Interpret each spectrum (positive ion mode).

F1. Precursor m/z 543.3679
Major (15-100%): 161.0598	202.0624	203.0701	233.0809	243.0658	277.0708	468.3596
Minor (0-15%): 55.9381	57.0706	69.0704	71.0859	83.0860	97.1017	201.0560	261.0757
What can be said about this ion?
Level 4: C33H51O6+. Eluted at 7.0 min.
Peak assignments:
m/z 57.0706 C4H9+
m/z 69.0704 C5H9+
m/z 71.0859 C5H11+
m/z 83.0860 C6H11+
m/z 97.1017 C7H13+
m/z 161.0598 C10H9O2+
m/z 202.0624 C12H10O3+•
m/z 203.0701 C12H11O3+
m/z 233.0809 C13H13O4+
m/z 243.0658 C14H11O4+
m/z 261.0757 C14H13O5+
m/z 277.0708 C14H13O6+
m/z 468.3596 C31H48O3+•

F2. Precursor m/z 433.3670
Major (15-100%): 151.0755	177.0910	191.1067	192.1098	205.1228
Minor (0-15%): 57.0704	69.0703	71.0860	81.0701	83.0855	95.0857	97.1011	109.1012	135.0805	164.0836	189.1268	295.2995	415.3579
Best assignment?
The ion is C28H49O3+. Class: Prenol lipids. (p = 0.99). Eluted at 7.3 min.
Peak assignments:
m/z 57.0704 C4H9+
m/z 69.0703 C5H9+
m/z 71.0860 C5H11+
m/z 81.0701 C6H9+
m/z 83.0855 C6H11+
m/z 95.0857 C7H11+
m/z 97.1011 C7H13+
m/z 109.1012 C8H13+
m/z 135.0805 C9H11O+
m/z 151.0755 C9H11O2+
m/z 177.0910 C11H13O2+
m/z 189.1268 C13H17O+
m/z 191.1067 C12H15O2+
m/z 205.1228 C13H17O2+
m/z 295.2995 C20H39O+
m/z 415.3579 C28H47O2+ (loss of H2O)

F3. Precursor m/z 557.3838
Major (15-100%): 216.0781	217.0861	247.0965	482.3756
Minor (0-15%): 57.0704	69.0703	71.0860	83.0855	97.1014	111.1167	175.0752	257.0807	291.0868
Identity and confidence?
Ion formula probably C34H53O6+. (p = 0.81). Eluted at 7.1 min.
Peak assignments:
m/z 57.0704 C4H9+
m/z 175.0752 C11H11O2+
m/z 216.0781 C13H12O3+•
m/z 217.0861 C13H13O3+
m/z 247.0965 C14H15O4+
m/z 291.0868 C15H15O6+
m/z 482.3756 C32H50O3+•

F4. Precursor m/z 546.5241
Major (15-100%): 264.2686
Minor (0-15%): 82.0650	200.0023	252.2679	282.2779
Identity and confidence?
Cer 18:1;O2/18:1, C36H69NO3, [M+H-H2O]+; ceramide by its class-specific fragments. Eluted at 8.4 min.
Peak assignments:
m/z 82.0650 C5H8N+
m/z 252.2679 C17H34N+
m/z 264.2686 C18H34N+

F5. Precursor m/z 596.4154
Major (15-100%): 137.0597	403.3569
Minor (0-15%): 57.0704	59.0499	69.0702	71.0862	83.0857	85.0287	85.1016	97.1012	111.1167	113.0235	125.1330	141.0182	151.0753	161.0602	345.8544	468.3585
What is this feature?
Ion C33H58NO8+, likely [M+NH4]+ of C33H54O8; structure open. (p = 0.95). Eluted at 7.0 min.
Peak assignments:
m/z 57.0704 C4H9+
m/z 69.0702 C5H9+
m/z 71.0862 C5H11+
m/z 83.0857 C6H11+
m/z 97.1012 C7H13+
m/z 111.1167 C8H15+
m/z 137.0597 C8H9O2+
m/z 141.0182 C6H5O4+
m/z 161.0602 C10H9O2+
m/z 403.3569 C27H47O2+

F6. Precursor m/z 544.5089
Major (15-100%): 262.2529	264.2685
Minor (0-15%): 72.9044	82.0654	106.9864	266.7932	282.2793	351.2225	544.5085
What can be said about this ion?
[M+H-H2O]+ of Cer 18:1;O2/18:2, C36H67NO3 (rule-based lipid annotation). Double-bond positions are not determined. Eluted at 8.1 min.
Peak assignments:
m/z 82.0654 C5H8N+
m/z 262.2529 C18H32N+
m/z 264.2685 C18H34N+
m/z 282.2793 C18H36NO+
m/z 544.5085 C36H66NO2+ precursor

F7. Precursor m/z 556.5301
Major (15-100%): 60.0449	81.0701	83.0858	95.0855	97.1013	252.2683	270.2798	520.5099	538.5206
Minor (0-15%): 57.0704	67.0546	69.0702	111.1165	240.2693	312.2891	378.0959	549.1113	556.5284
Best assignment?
Ion C34H70NO4+, likely [M+H]+ of C34H69NO4; structure open. Class: Sphingolipids. (p = 0.97). Eluted at 8.0 min.
Peak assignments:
m/z 57.0704 C4H9+
m/z 60.0449 C2H6NO+
m/z 67.0546 C5H7+
m/z 69.0702 C5H9+
m/z 81.0701 C6H9+
m/z 83.0858 C6H11+
m/z 95.0855 C7H11+
m/z 97.1013 C7H13+
m/z 111.1165 C8H15+
m/z 240.2693 C16H34N+
m/z 252.2683 C17H34N+
m/z 270.2798 C17H36NO+
m/z 312.2891 C19H38NO2+
m/z 520.5099 C34H66NO2+ (loss of 2 H2O)
m/z 538.5206 C34H68NO3+ (loss of H2O)
m/z 556.5284 C34H70NO4+ precursor

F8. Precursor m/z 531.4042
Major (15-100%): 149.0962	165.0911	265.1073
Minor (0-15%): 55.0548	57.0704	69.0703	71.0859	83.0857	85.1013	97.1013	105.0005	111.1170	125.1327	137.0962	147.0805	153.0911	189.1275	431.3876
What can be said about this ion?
[M+H]+ of vitamin e succinate (C33H54O5); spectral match. Cc1c(C)c2c(c(C)c1OC(=O)CCC(=O)O)CCC(C)(CCCC(C)CCCC(C)CCCC(C)C)O2 Branching and double-bond position are not determined by this spectrum. Class: Lipids and lipid-like molecules / Prenol lipids. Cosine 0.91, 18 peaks. Eluted at 7.8 min.
Peak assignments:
m/z 55.0548 C4H7+
m/z 57.0704 C4H9+
m/z 69.0703 C5H9+
m/z 71.0859 C5H11+
m/z 83.0857 C6H11+
m/z 85.1013 C6H13+
m/z 97.1013 C7H13+
m/z 111.1170 C8H15+
m/z 125.1327 C9H17+
m/z 137.0962 C9H13O+
m/z 147.0805 C10H11O+
m/z 149.0962 C10H13O+
m/z 153.0911 C9H13O2+
m/z 165.0911 C10H13O2+
m/z 189.1275 C13H17O+
m/z 265.1073 C14H17O5+
m/z 431.3876 C29H51O2+

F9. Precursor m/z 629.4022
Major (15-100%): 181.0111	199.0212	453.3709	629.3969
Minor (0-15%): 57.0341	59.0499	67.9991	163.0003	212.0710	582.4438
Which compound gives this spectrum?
Ion C35H58NaO8+, likely [M+Na]+ of C35H58O8; structure open. (p = 0.94). Eluted at 7.2 min.
Candidates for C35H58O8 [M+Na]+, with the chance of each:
Cc1c(C)c2c(c(C)c1OC1OC(C(=O)O)C(O)C(O)C1O)CCC(C)(CCCC(C)CCCC(C)CCCC(C)C)O2 (in silico), p=0.14
other, p=0.86
Peak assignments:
m/z 57.0341 C3H5O+
m/z 59.0499 C3H7O+
m/z 163.0003 C6H4NaO4+
m/z 181.0111 C6H6NaO5+
m/z 199.0212 C6H8NaO6+
m/z 453.3709 C29H50NaO2+
m/z 629.3969 C35H58NaO8+ precursor

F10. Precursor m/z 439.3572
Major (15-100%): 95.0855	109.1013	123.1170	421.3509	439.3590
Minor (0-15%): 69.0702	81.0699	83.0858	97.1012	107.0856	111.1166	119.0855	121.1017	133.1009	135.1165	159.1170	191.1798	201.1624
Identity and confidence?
The ion is C30H47O2+. (p = 1.00). Eluted at 6.9 min.
Peak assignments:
m/z 69.0702 C5H9+
m/z 81.0699 C6H9+
m/z 83.0858 C6H11+
m/z 95.0855 C7H11+
m/z 97.1012 C7H13+
m/z 107.0856 C8H11+
m/z 109.1013 C8H13+
m/z 111.1166 C8H15+
m/z 119.0855 C9H11+
m/z 121.1017 C9H13+
m/z 123.1170 C9H15+
m/z 133.1009 C10H13+
m/z 135.1165 C10H15+
m/z 159.1170 C12H15+
m/z 191.1798 C14H23+
m/z 439.3590 C30H47O2+ precursor

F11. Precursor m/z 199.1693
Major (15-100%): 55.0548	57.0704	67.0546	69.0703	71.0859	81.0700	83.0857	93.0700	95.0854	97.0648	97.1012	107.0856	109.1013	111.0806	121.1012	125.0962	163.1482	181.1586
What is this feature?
The ion is C12H23O2+. (p = 1.00). Eluted at 6.8 min.
Candidates, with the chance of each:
5-Dodecanolide, CCCCCCCC1CCCC(=O)O1 as [M+H]+, p=0.30
3-hydroxylauric acid, CCCCCCCCCC(O)CC(=O)O as [M+H-H2O]+, p=0.03
other, p=0.67
Peak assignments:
m/z 55.0548 C4H7+
m/z 57.0704 C4H9+
m/z 67.0546 C5H7+
m/z 69.0703 C5H9+
m/z 71.0859 C5H11+
m/z 81.0700 C6H9+
m/z 83.0857 C6H11+
m/z 93.0700 C7H9+
m/z 95.0854 C7H11+
m/z 97.0648 C6H9O+
m/z 97.1012 C7H13+
m/z 107.0856 C8H11+ (loss of C4H12O2)
m/z 109.1013 C8H13+ (loss of C4H10O2)
m/z 111.0806 C7H11O+ (loss of C5H12O)
m/z 121.1012 C9H13+ (loss of C3H10O2)
m/z 125.0962 C8H13O+ (loss of C4H10O)
m/z 163.1482 C12H19+ (loss of 2 H2O)
m/z 181.1586 C12H21O+ (loss of H2O)

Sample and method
Organism or sample type: Homo sapiens
Mass spectrometer: Q Exactive
Run details: treatment: bacteriophage therapy with antibiotics; time: day 20; material: feces swab; method: C18 reverse phase, positive ESI, Q Exactive; extract: ethanol-water (9:1); clinical group: Staphylococcus aureus device infection
Title: Bacteriophage
